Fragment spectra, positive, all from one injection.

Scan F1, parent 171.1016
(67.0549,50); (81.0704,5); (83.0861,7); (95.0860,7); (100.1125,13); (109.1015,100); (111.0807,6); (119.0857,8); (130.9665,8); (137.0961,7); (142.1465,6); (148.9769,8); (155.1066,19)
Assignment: The ion is C9H15O3+. Confidence 0.99. Eluted at 146 s.
Peak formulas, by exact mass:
67.0549 C5H7+
81.0704 C6H9+
83.0861 C6H11+
95.0860 C7H11+
109.1015 C8H13+
111.0807 C7H11O+

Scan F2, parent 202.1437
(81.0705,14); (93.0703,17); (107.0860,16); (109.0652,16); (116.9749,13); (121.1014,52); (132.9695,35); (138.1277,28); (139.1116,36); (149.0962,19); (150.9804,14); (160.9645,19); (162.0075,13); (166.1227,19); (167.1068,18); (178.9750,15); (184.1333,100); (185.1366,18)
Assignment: The ion is C10H20NO3+. Confidence 0.95. Eluted at 173 s.
Peak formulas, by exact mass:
81.0705 C6H9+
93.0703 C7H9+
107.0860 C8H11+
109.0652 C7H9O+
121.1014 C9H13+
138.1277 C9H16N+
139.1116 C9H15O+
149.0962 C10H13O+
166.1227 C10H16NO+
167.1068 C10H15O2+
184.1333 C10H18NO2+

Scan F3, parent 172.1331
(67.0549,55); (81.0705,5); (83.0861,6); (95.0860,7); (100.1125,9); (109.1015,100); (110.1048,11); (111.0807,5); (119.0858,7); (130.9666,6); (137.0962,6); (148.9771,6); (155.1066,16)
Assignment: The ion is C9H18NO2+. Confidence 1.00. Eluted at 150 s.
Peak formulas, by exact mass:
67.0549 C5H7+
81.0705 C6H9+
83.0861 C6H11+
95.0860 C7H11+
109.1015 C8H13+
111.0807 C7H11O+
119.0858 C9H11+
137.0962 C9H13O+
155.1066 C9H15O2+

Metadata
Mass spectrometer: Q Exactive
Study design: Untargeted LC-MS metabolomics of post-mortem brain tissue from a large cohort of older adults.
Run type: blank
Project: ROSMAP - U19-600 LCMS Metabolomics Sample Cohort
